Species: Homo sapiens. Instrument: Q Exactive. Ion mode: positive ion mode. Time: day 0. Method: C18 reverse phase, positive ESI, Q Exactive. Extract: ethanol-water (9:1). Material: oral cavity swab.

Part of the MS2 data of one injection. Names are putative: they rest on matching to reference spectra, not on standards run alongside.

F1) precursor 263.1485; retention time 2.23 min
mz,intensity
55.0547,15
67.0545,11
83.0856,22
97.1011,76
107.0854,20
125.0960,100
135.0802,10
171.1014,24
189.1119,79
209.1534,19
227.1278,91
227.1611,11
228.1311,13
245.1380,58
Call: [M+H]+ of C12H22O6. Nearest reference: MG 9:1;O2; the fit is partial. Only the carbons, unsaturation and extra oxygens of the chain are known. Belongs to monoacylglycerol.
Peak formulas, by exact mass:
245.1380 C12H21O5+ (loss of H2O)
227.1278 C12H19O4+ (loss of 2 H2O)
189.1119 C9H17O4+ (loss of C3H6O2)
171.1014 C9H15O3+ (loss of C3H8O3)
135.0802 C9H11O+
125.0960 C8H13O+
107.0854 C8H11+
97.1011 C7H13+
83.0856 C6H11+
67.0545 C5H7+
55.0547 C4H7+

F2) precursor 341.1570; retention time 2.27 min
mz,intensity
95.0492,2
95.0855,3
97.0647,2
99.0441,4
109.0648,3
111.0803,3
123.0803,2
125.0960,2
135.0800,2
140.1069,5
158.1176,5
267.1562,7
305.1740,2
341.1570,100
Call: The ion is C15H26NaO7+. This ion alone may not settle the call.
Peak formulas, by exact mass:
341.1570 precursor
267.1562 C13H24NaO4+ (loss of C2H2O3)
135.0800 C9H11O+
125.0960 C8H13O+
123.0803 C8H11O+
111.0803 C7H11O+
109.0648 C7H9O+
99.0441 C5H7O2+
97.0647 C6H9O+
95.0855 C7H11+
95.0492 C6H7O+

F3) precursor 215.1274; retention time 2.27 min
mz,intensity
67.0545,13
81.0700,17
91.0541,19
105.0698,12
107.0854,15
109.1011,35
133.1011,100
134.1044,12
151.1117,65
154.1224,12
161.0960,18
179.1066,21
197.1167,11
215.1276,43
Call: The ion is C11H19O4+.
Peak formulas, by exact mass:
215.1276 precursor
197.1167 C11H17O3+ (loss of H2O)
179.1066 C11H15O2+ (loss of 2 H2O)
161.0960 C11H13O+ (loss of 3 H2O)
151.1117 C10H15O+ (loss of CH2O2 + H2O)
133.1011 C10H13+ (loss of CH6O4)
109.1011 C8H13+
107.0854 C8H11+
105.0698 C8H9+
91.0541 C7H7+
81.0700 C6H9+
67.0545 C5H7+

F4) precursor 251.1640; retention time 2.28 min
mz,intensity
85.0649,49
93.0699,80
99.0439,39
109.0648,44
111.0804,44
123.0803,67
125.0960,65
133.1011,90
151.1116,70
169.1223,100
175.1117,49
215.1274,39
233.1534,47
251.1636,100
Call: The ion is C15H23O3+.
Peak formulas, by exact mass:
251.1636 precursor
233.1534 C15H21O2+ (loss of H2O)
175.1117 C12H15O+ (loss of C3H8O2)
169.1223 C10H17O2+ (loss of C5H6O)
151.1116 C10H15O+
133.1011 C10H13+
125.0960 C8H13O+
123.0803 C8H11O+
111.0804 C7H11O+
109.0648 C7H9O+
99.0439 C5H7O2+
93.0699 C7H9+
85.0649 C5H9O+

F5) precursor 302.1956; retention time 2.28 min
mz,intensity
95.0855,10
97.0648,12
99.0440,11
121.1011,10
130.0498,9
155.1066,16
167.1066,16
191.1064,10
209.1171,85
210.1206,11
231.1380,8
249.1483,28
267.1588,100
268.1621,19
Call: Likely formula C15H24O5 ([M+NH4]+, ion C15H28NO5+).
Peak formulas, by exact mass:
267.1588 C15H23O4+ (loss of H2O + NH3)
249.1483 C15H21O3+ (loss of 2 H2O + NH3)
231.1380 C15H19O2+ (loss of H9NO3)
209.1171 C12H17O3+ (loss of C3H11NO2)
191.1064 C12H15O2+
167.1066 C10H15O2+
155.1066 C9H15O2+
121.1011 C9H13+
99.0440 C5H7O2+
97.0648 C6H9O+
95.0855 C7H11+

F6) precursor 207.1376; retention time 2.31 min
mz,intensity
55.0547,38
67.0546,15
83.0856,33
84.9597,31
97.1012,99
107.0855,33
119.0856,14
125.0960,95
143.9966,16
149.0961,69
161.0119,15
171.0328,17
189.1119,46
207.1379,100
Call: The ion is C13H19O2+.
Peak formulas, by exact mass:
207.1379 precursor
149.0961 C10H13O+ (loss of C3H6O)
125.0960 C8H13O+ (loss of C5H6O)
119.0856 C9H11+ (loss of C4H8O2)
107.0855 C8H11+
97.1012 C7H13+
83.0856 C6H11+
67.0546 C5H7+
55.0547 C4H7+

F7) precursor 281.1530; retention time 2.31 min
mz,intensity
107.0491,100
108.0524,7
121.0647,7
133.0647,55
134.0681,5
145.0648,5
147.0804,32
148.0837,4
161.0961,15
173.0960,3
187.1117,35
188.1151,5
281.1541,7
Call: The ion is C19H21O2+.
Peak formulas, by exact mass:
281.1541 precursor
187.1117 C13H15O+ (loss of C6H6O)
161.0961 C11H13O+
147.0804 C10H11O+
145.0648 C10H9O+
133.0647 C9H9O+
121.0647 C8H9O+
107.0491 C7H7O+

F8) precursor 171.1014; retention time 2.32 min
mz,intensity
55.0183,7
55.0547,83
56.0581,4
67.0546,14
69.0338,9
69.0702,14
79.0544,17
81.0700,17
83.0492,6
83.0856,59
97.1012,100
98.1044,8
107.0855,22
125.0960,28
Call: The ion is C9H15O3+. Class: Lactones.
Peak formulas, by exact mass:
125.0960 C8H13O+ (loss of CH2O2)
107.0855 C8H11+ (loss of CH2O2 + H2O)
97.1012 C7H13+ (loss of C2H2O3)
83.0856 C6H11+ (loss of C3H4O3)
83.0492 C5H7O+ (loss of C4H8O2)
81.0700 C6H9+ (loss of C3H6O3)
79.0544 C6H7+ (loss of C3H8O3)
69.0702 C5H9+
69.0338 C4H5O+
67.0546 C5H7+
55.0547 C4H7+
55.0183 C3H3O+
